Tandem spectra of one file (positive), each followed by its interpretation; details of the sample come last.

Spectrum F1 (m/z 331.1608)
mz:70.0658 int:999 C4H8N+
mz:244.1291 int:532 C10H18N3O4+ loss of C3H5NO2
mz:147.0764 int:492 C5H11N2O3+ loss of C8H12N2O3
mz:157.0972 int:481 C7H13N2O2+ loss of C6H10N2O4
mz:185.0921 int:311 C8H13N2O3+ loss of C5H10N2O3
mz:130.0500 int:310 C5H8NO3+
mz:331.1649 int:248 precursor
mz:86.0969 int:183 C5H12N+
mz:184.0638 int:156 C11H8N2O+•
mz:147.1127 int:154 C6H15N2O2+ loss of C7H8N2O4
mz:232.1404 int:138
mz:84.0813 int:126 C5H10N+
mz:157.1333 int:123 C8H17N2O+ loss of C5H6N2O5
mz:84.0450 int:117 C4H6NO+
mz:130.0864 int:112 C6H12NO2+
mz:129.1023 int:96 C6H13N2O+
mz:101.0714 int:75 C4H9N2O+
mz:227.1025 int:62 C10H15N2O4+ loss of C3H8N2O2
mz:313.1505 int:41 C13H21N4O5+ loss of H2O
mz:115.0869 int:39
mz:72.0814 int:39
mz:175.1190 int:38
mz:86.0606 int:34
mz:197.1037 int:30
mz:158.0924 int:28
mz:128.0708 int:28
mz:112.0872 int:25
mz:116.0709 int:24
mz:118.0864 int:23
mz:140.0820 int:20
mz:215.1142 int:18
mz:106.0502 int:18
mz:166.0528 int:18
mz:143.0814 int:16
mz:218.1499 int:15
mz:139.0866 int:15
Likely formula C13H22N4O6 ([M+H]+, ion C13H23N4O6+). Class: Polypeptides. (p = 0.96). RT = 1.2 min.
Ranked candidates for C13H22N4O6 [M+H]+: 49% Ser-Pro-Gln, NC(=O)CCC(NC(=O)C1CCCN1C(=O)C(N)CO)C(=O)O | 51% not listed

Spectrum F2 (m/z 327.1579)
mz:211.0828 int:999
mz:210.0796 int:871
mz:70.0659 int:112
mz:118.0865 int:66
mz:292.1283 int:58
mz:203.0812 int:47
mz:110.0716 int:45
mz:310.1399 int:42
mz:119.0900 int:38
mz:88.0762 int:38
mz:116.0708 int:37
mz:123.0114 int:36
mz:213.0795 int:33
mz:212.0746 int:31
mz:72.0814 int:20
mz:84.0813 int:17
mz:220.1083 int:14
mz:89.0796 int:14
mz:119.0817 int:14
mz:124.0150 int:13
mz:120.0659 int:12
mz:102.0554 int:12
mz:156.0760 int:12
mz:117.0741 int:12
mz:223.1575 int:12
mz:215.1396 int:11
No annotation. RT = 1.3 min

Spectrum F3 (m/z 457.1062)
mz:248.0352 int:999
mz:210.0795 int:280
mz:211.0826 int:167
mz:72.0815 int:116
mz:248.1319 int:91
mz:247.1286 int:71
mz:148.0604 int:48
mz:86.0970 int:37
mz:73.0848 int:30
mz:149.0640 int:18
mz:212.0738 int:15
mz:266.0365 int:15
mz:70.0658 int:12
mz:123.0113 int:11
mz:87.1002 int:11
No confident match or formula. RT = 1.3 min

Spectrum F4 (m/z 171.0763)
mz:70.0659 int:999 C4H8N+ loss of C3H3NO3
mz:128.0708 int:634 C6H10NO2+ loss of HNCO
mz:84.0814 int:188 C5H10N+ loss of C2HNO3
mz:84.0450 int:176 C4H6NO+ loss of C3H5NO2
mz:72.0815 int:155 C4H10N+ loss of C3HNO3
mz:128.0344 int:146 C5H6NO3+ loss of C2H5N
mz:82.0658 int:136 C5H8N+ loss of C2H3NO3
mz:146.9615 int:103
mz:127.0869 int:100 C6H11N2O+ loss of CO2
mz:130.0497 int:99 C5H8NO3+ loss of C2H3N
mz:86.0971 int:99
mz:127.0401 int:89 C6H7O3+ loss of CH4N2
mz:128.9509 int:86
mz:86.0606 int:86 C4H8NO+ loss of C3H3NO2
mz:114.0552 int:81 C5H8NO2+ loss of C2H3NO
mz:110.0603 int:78 C6H8NO+ loss of CH3NO2
mz:156.0658 int:76
mz:113.0349 int:75 C4H5N2O2+ loss of C3H6O
mz:116.0709 int:73 C5H10NO2+ loss of C2HNO
mz:90.9482 int:71
mz:74.0607 int:61 C3H8NO+ loss of C4H3NO2
mz:85.0402 int:54 C3H5N2O+ loss of C4H6O2
mz:102.0554 int:54 C4H8NO2+ loss of C3H3NO
mz:72.9378 int:52
mz:100.0761 int:51 C5H10NO+ loss of C2HNO2
mz:123.9454 int:49
mz:155.0449 int:45 C6H7N2O3+ loss of CH4
mz:87.0557 int:45 C3H7N2O+ loss of C4H4O2
mz:149.9610 int:43
mz:128.1070 int:39
mz:156.1019 int:38
mz:155.0810 int:38
mz:131.0805 int:35
mz:127.0502 int:35
mz:112.0762 int:32
mz:96.0448 int:32
Ion formula C7H11N2O3+; adduct and structure open. (p = 0.99). RT = 1.6 min

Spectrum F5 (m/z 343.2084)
mz:343.2080 int:999 precursor
mz:211.1189 int:566 C9H15N4O2+ loss of C5H12N2O2
mz:70.0658 int:498 C4H8N+
mz:246.1558 int:358 C9H20N5O3+ loss of C5H7NO
mz:116.0708 int:275 C5H10NO2+
mz:228.1454 int:161 C9H18N5O2+ loss of C5H9NO2
mz:115.0868 int:124 C5H11N2O+
mz:175.1189 int:91 C6H15N4O2+ loss of C8H12N2O2
mz:169.0970 int:80 C8H13N2O2+ loss of C6H14N4O2
mz:112.0872 int:75 C5H10N3+
mz:152.0706 int:69 C8H10NO2+ loss of C6H17N5O2
mz:244.1653 int:61 C11H22N3O3+ loss of C3H5N3O
mz:141.1021 int:61 C7H13N2O+
mz:138.0661 int:53 C6H8N3O+
mz:185.1033 int:49 C7H13N4O2+ loss of C7H14N2O2
mz:158.0923 int:48 C6H12N3O2+ loss of C8H15N3O2
mz:160.0701 int:45
mz:84.0813 int:45 C5H10N+
mz:95.0608 int:42 C5H7N2+
mz:255.1449 int:42 C11H19N4O3+ loss of C3H8N2O
mz:113.0712 int:41 C5H9N2O+
mz:147.1127 int:39 C6H15N2O2+ loss of C8H12N4O2
mz:194.0923 int:37 C9H12N3O2+ loss of C5H15N3O2
mz:187.1077 int:34 C8H15N2O3+ loss of C6H12N4O
mz:183.1242 int:31 C8H15N4O+ loss of C6H12N2O3
mz:129.1024 int:30 C6H13N2O+
mz:229.1290 int:30
mz:114.0665 int:29 C4H8N3O+
mz:142.0610 int:29 C5H8N3O2+
mz:130.0863 int:24 C6H12NO2+
mz:72.0815 int:24 C4H10N+
mz:186.1238 int:23 C8H16N3O2+ loss of C6H11N3O2
mz:284.1601 int:21
mz:157.1083 int:20
mz:226.1547 int:20
mz:85.0289 int:20
Likely formula C14H26N6O4 ([M+H]+, ion C14H27N6O4+). Class: Polypeptides. (p = 0.99). RT = 1.1 min.
Ranked candidates for C14H26N6O4 [M+H]+: 44% Ala-Arg-Pro, CC(N)C(=O)NC(CCCN=C(N)N)C(=O)N1CCCC1C(=O)O | 56% not listed

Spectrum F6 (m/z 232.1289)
mz:214.1186 int:999 C9H16N3O3+ loss of H2O
mz:115.0869 int:419 C5H11N2O+ loss of C4H7NO3
mz:215.1027 int:346 C9H15N2O4+ loss of NH3
mz:143.0815 int:273 C6H11N2O2+ loss of C3H7NO2
mz:101.0714 int:234 C4H9N2O+ loss of C5H9NO3
mz:232.1291 int:197 precursor
mz:173.0921 int:133 C7H13N2O3+ loss of C2H5NO
mz:174.0763 int:122 C7H12NO4+ loss of C2H6N2
mz:90.0555 int:112 C3H8NO2+ loss of C6H10N2O2
mz:168.1131 int:111 C8H14N3O+ loss of CH2O2 + H2O
mz:97.0765 int:111 C5H9N2+ loss of C4H9NO4
mz:186.1238 int:107 C8H16N3O2+ loss of CH2O2
mz:169.0971 int:93 C8H13N2O2+ loss of CH5NO2
mz:74.0607 int:82 C3H8NO+ loss of C6H10N2O3
mz:127.0868 int:52 C6H11N2O+ loss of C3H7NO3
mz:84.0450 int:47 C4H6NO+ loss of C5H12N2O3
mz:156.0655 int:44 C7H10NO3+ loss of C2H8N2O
mz:98.0606 int:43 C5H8NO+ loss of C4H10N2O3
mz:128.0706 int:38
mz:99.0558 int:37
mz:155.0815 int:37
mz:172.1082 int:34
mz:144.0654 int:32
mz:125.0709 int:32
mz:144.9932 int:25
mz:154.0974 int:22
mz:116.0708 int:21
mz:73.0770 int:15
mz:70.0660 int:14
mz:145.0612 int:14
mz:126.0554 int:13
mz:161.0920 int:12
mz:102.0554 int:11
mz:196.1086 int:11
Ion formula C9H18N3O4+; adduct and structure open. Class: Carboxylic acids and derivatives. (p = 0.99). RT = 1.2 min

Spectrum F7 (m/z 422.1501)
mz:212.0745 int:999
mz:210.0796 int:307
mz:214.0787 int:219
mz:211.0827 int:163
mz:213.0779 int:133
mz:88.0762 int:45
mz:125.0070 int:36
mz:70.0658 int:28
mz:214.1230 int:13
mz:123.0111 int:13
Not annotated. RT = 1.3 min

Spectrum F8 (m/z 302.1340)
mz:185.0922 int:999 C8H13N2O3+ loss of C4H7NO3
mz:70.0658 int:850 C4H8N+
mz:210.0796 int:801
mz:286.1395 int:594
mz:84.0814 int:530 C5H10N+
mz:72.0815 int:340 C4H10N+
mz:114.0553 int:339 C5H8NO2+ loss of C7H12N2O4
mz:157.0973 int:268 C7H13N2O2+ loss of C5H7NO4
mz:130.0864 int:259 C6H12NO2+ loss of C6H8N2O4
mz:203.1026 int:240 C8H15N2O4+ loss of C4H5NO2
mz:147.1129 int:210 C6H15N2O2+ loss of C6H5NO4
mz:88.0399 int:199 C3H6NO2+
mz:129.1024 int:165 C6H13N2O+ loss of C6H7NO5
mz:130.0500 int:130 C5H8NO3+ loss of C7H12N2O3
mz:199.1076 int:129 C9H15N2O3+ loss of C3H5NO3
mz:148.0606 int:113 C5H10NO4+ loss of C7H10N2O2
mz:141.1022 int:109 C7H13N2O+ loss of C5H7NO5
mz:102.0554 int:105 C4H8NO2+
mz:142.0863 int:104 C7H12NO2+ loss of C5H8N2O4
mz:171.1128 int:101 C8H15N2O2+ loss of C4H5NO4
mz:84.0450 int:98 C4H6NO+
mz:86.0605 int:98 C4H8NO+
mz:219.0181 int:86
mz:74.0608 int:77 C3H8NO+
mz:240.1341 int:76 C11H18N3O3+ loss of CH2O3
mz:217.1191 int:74 C9H17N2O4+ loss of C3H3NO2
mz:143.1178 int:66 C7H15N2O+ loss of C5H5NO5
mz:139.0865 int:57 C7H11N2O+ loss of C5H9NO5
mz:173.0122 int:57
mz:205.0821 int:56 C7H13N2O5+ loss of C5H7NO
mz:124.0759 int:53 C7H10NO+ loss of C5H10N2O5
mz:128.0708 int:52 C6H10NO2+ loss of C6H10N2O4
mz:186.0764 int:49 C8H12NO4+ loss of C4H8N2O2
mz:196.1082 int:45 C9H14N3O2+ loss of C3H6O4
mz:187.0708 int:45 C7H11N2O4+ loss of C5H9NO2
mz:175.1192 int:45
Likely formula C12H19N3O6 ([M+H]+, ion C12H20N3O6+). (p = 0.91). RT = 1.5 min

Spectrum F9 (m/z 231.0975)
mz:171.0764 int:999 C7H11N2O3+ loss of C2H4O2
mz:125.0712 int:782 C6H9N2O+ loss of C3H6O4
mz:185.0921 int:610 C8H13N2O3+ loss of CH2O2
mz:70.0658 int:500 C4H8N+ loss of C5H7NO5
mz:113.0713 int:487 C5H9N2O+ loss of C4H6O4
mz:126.0551 int:211 C6H8NO2+ loss of C3H7NO3
mz:231.0975 int:198 precursor
mz:213.0870 int:194 C9H13N2O4+ loss of H2O
mz:100.0761 int:190 C5H10NO+ loss of C4H5NO4
mz:114.0553 int:185 C5H8NO2+ loss of C4H7NO3
mz:82.0657 int:162 C5H8N+ loss of C4H7NO5
mz:128.0707 int:99 C6H10NO2+ loss of C3H5NO3
mz:167.0816 int:92 C8H11N2O2+ loss of CH2O2 + H2O
mz:127.0867 int:91 C6H11N2O+ loss of C3H4O4
mz:142.0864 int:61 C7H12NO2+ loss of C2H3NO3
mz:98.0605 int:43 C5H8NO+ loss of C4H7NO4
mz:116.0709 int:37
mz:124.0759 int:35
mz:108.0448 int:25
mz:80.0500 int:25
mz:168.0655 int:24
mz:99.0922 int:23
mz:88.0398 int:23
mz:84.0450 int:22
mz:196.0605 int:22
mz:189.0872 int:15
mz:74.0243 int:15
mz:143.0812 int:13
mz:97.0767 int:13
mz:144.0661 int:13
mz:187.1075 int:11
mz:151.0871 int:10
Ion formula C9H15N2O5+; adduct and structure open. Class: Carboxylic acids and derivatives. (p = 1.00). RT = 1.6 min

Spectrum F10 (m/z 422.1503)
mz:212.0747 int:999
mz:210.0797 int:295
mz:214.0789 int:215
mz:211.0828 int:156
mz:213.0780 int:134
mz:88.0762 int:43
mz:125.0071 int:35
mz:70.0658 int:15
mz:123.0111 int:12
Not annotated. RT = 1.3 min

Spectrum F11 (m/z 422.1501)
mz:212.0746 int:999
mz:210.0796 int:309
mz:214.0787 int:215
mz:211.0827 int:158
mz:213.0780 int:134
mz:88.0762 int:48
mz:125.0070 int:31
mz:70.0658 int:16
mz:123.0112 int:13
Unknown. RT = 1.3 min

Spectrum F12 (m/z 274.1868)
mz:70.0659 int:999 C4H8N+
mz:274.1872 int:962 precursor
mz:175.1190 int:530 C6H15N4O2+ loss of C5H9NO
mz:72.0815 int:364 C4H10N+
mz:173.0921 int:202 C7H13N2O3+ loss of C4H11N3
mz:187.1078 int:199 C8H15N2O3+ loss of C3H9N3
mz:116.0709 int:136 C5H10NO2+ loss of C6H14N4O
mz:157.0973 int:134 C7H13N2O2+ loss of C4H11N3O
mz:158.0925 int:129 C6H12N3O2+ loss of C5H12N2O
mz:127.0867 int:113 C6H11N2O+ loss of C5H13N3O2
mz:142.0976 int:105 C6H12N3O+ loss of C5H12N2O2
mz:185.0915 int:102
mz:86.0607 int:87 C4H8NO+ loss of C7H16N4O2
mz:257.1603 int:86
mz:256.1301 int:70
mz:74.0607 int:61 C3H8NO+
mz:128.0706 int:60 C6H10NO2+ loss of C5H14N4O
mz:115.0870 int:59 C5H11N2O+ loss of C6H13N3O2
mz:130.0974 int:57 C5H12N3O+ loss of C6H12N2O2
mz:112.0872 int:57 C5H10N3+ loss of C6H14N2O3
mz:155.0815 int:48 C7H11N2O2+ loss of C4H13N3O
mz:84.0814 int:43 C5H10N+ loss of C6H14N4O3
mz:199.1075 int:39
mz:171.1125 int:39
mz:84.0451 int:36
mz:215.1389 int:33
mz:239.1508 int:33
mz:145.0974 int:30
mz:199.0710 int:29
mz:98.0605 int:26
mz:157.1089 int:24
mz:171.0766 int:22
mz:169.0609 int:21
mz:193.0368 int:19
mz:214.1552 int:19
mz:210.0795 int:18
Likely formula C11H23N5O3 ([M+H]+, ion C11H24N5O3+). Class: Carboxylic acids and derivatives. (p = 0.96). RT = 1.6 min

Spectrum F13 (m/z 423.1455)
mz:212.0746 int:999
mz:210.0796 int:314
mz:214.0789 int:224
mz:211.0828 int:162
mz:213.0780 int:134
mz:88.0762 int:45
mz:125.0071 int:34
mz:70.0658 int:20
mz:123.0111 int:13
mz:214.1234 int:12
Not annotated. RT = 1.3 min

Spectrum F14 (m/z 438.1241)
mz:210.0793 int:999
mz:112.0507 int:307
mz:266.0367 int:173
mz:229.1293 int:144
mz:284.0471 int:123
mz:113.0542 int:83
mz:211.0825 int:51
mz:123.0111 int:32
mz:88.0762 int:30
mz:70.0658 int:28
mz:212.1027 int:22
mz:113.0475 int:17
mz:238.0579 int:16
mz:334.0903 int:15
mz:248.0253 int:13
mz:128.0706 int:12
Not annotated. RT = 1.4 min

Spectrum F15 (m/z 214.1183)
mz:214.1185 int:999 precursor
mz:97.0765 int:376 C5H9N2+ loss of C4H7NO3
mz:168.1131 int:286 C8H14N3O+ loss of CH2O2
mz:155.0815 int:121 C7H11N2O2+ loss of C2H5NO
mz:173.0921 int:95 C7H13N2O3+ loss of C2H3N
mz:74.0607 int:88 C3H8NO+ loss of C6H8N2O2
mz:127.0867 int:79 C6H11N2O+ loss of C3H5NO2
mz:143.0815 int:72 C6H11N2O2+ loss of C3H5NO
mz:196.0716 int:69
mz:172.1082 int:47 C7H14N3O2+ loss of C2H2O
mz:99.0557 int:46 C4H7N2O+ loss of C5H9NO2
mz:154.0975 int:44 C7H12N3O+ loss of C2H4O2
mz:196.1084 int:29 C9H14N3O2+ loss of H2O
mz:151.0499 int:27 C7H7N2O2+ loss of C2H9NO
mz:84.0450 int:24 C4H6NO+ loss of C5H10N2O2
mz:169.0966 int:21 C8H13N2O2+ loss of CH3NO
mz:70.0660 int:21 C4H8N+ loss of C5H8N2O3
mz:197.1053 int:19
mz:84.0813 int:18 C5H10N+ loss of C4H6N2O3
mz:86.0607 int:17 C4H8NO+ loss of C5H8N2O2
mz:115.0865 int:14
mz:145.0605 int:14
mz:186.1239 int:14
mz:125.0711 int:13
mz:123.0554 int:13
mz:101.0713 int:12
mz:126.1028 int:12
mz:179.0451 int:12
mz:109.0763 int:12
mz:151.0865 int:10
mz:168.0763 int:10
mz:110.0602 int:8
mz:88.0762 int:8
mz:161.0348 int:7
mz:138.0659 int:7
mz:110.0720 int:6
Ion formula C9H16N3O3+; adduct and structure open. (p = 0.97). RT = 1.2 min

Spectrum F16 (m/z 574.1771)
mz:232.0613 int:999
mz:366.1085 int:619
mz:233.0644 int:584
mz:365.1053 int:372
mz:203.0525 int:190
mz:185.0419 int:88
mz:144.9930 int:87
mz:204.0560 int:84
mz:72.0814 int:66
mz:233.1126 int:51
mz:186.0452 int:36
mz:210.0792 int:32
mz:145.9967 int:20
No annotation. RT = 1.4 min

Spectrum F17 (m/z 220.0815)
mz:114.0552 int:999 C5H8NO2+ loss of C3H6O4
mz:142.0499 int:745 C6H8NO3+ loss of C2H6O3
mz:160.0604 int:730 C6H10NO4+ loss of C2H4O2
mz:174.0761 int:597 C7H12NO4+ loss of CH2O2
mz:220.0815 int:511 precursor
mz:96.0448 int:432 C5H6NO+ loss of C3H8O5
mz:184.0604 int:307 C8H10NO4+ loss of 2 H2O
mz:84.0449 int:303 C4H6NO+ loss of C4H8O5
mz:156.0654 int:229 C7H10NO3+ loss of CH2O2 + H2O
mz:138.0550 int:188 C7H8NO2+ loss of CH6O4
mz:132.0656 int:183 C5H10NO3+ loss of C3H4O3
mz:178.0710 int:140 C6H12NO5+ loss of C2H2O
mz:150.0761 int:100 C5H12NO4+ loss of C3H2O2
mz:85.0289 int:84 C4H5O2+ loss of C4H9NO4
mz:112.0396 int:80 C5H6NO2+ loss of C3H8O4
mz:72.0450 int:68 C3H6NO+ loss of C5H8O5
mz:124.0395 int:62 C6H6NO2+ loss of C2H8O4
mz:125.0234 int:57 C6H5O3+ loss of C2H9NO3
mz:97.0288 int:49 C5H5O2+ loss of C3H9NO4
mz:202.0710 int:49 C8H12NO5+ loss of H2O
mz:110.0604 int:48 C6H8NO+ loss of C2H6O5
mz:113.0235 int:47 C5H5O3+ loss of C3H9NO3
mz:98.0605 int:40 C5H8NO+ loss of C3H6O5
mz:90.0555 int:34
mz:115.0393 int:33
mz:102.0553 int:31
mz:74.0243 int:26
mz:130.0500 int:25
mz:133.0496 int:17
mz:86.0606 int:15
mz:128.0706 int:15
mz:131.0339 int:12
Ion formula C8H14NO6+; adduct and structure open. Class: Carboxylic acids and derivatives. (p = 1.00). RT = 1.8 min

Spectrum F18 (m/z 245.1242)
mz:245.1245 int:999 precursor
mz:116.0821 int:670 C4H10N3O+ loss of C5H7NO3
mz:70.0658 int:652 C4H8N+ loss of C5H9N3O4
mz:82.0657 int:181 C5H8N+ loss of C4H9N3O4
mz:113.0712 int:125 C5H9N2O+ loss of C4H8N2O3
mz:100.0761 int:125 C5H10NO+ loss of C4H7N3O3
mz:114.0552 int:95 C5H8NO2+ loss of C4H9N3O2
mz:227.1152 int:94 C9H15N4O3+ loss of H2O
mz:112.0873 int:93 C5H10N3+ loss of C4H7NO4
mz:86.0606 int:85 C4H8NO+ loss of C5H9N3O3
mz:125.0711 int:77 C6H9N2O+ loss of C3H8N2O3
mz:169.0608 int:59 C7H9N2O3+ loss of C2H8N2O
mz:98.0717 int:56 C4H8N3+ loss of C5H9NO4
mz:72.0563 int:44
mz:228.0979 int:43 C9H14N3O4+ loss of NH3
mz:124.0759 int:40 C7H10NO+ loss of C2H7N3O3
mz:143.0816 int:35 C6H11N2O2+ loss of C3H6N2O2
mz:159.1240 int:35 C6H15N4O+ loss of C3H2O3
mz:74.0607 int:30 C3H8NO+ loss of C6H9N3O3
mz:199.1193 int:26
mz:84.0813 int:26
mz:126.0550 int:26
mz:98.0606 int:23
mz:186.0898 int:21
mz:84.0449 int:19
mz:97.0766 int:19
mz:110.0716 int:19
mz:144.0659 int:17
mz:124.0869 int:17
mz:111.0555 int:17
mz:99.0556 int:16
mz:142.0976 int:16
mz:142.0862 int:16
mz:80.0501 int:14
mz:149.0711 int:14
mz:96.0448 int:14
Ion formula C9H17N4O4+; adduct and structure open. (p = 0.99). RT = 1.3 min.
Ranked candidates for C9H16N4O4 [M+H]+: 11% N=C(N)NCCC(O)C(C(=O)O)N1CCC1=O | 89% not listed

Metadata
Organism: Streptomyces clavuligerus
Instrument: Q Exactive
Study design: Streptomyces species, including clavulanic acid producers, were grown on solid media and extracted with methanol (M) or PBS. Extracts were compared by untargeted LC-MS/MS to link metabolites to biosynthetic gene clusters. Runs include overexpression and knockout strains versus wild type, several media, environmental samples, media controls and blanks.
Genotype: nocE overexpression
Extract: methanol
Data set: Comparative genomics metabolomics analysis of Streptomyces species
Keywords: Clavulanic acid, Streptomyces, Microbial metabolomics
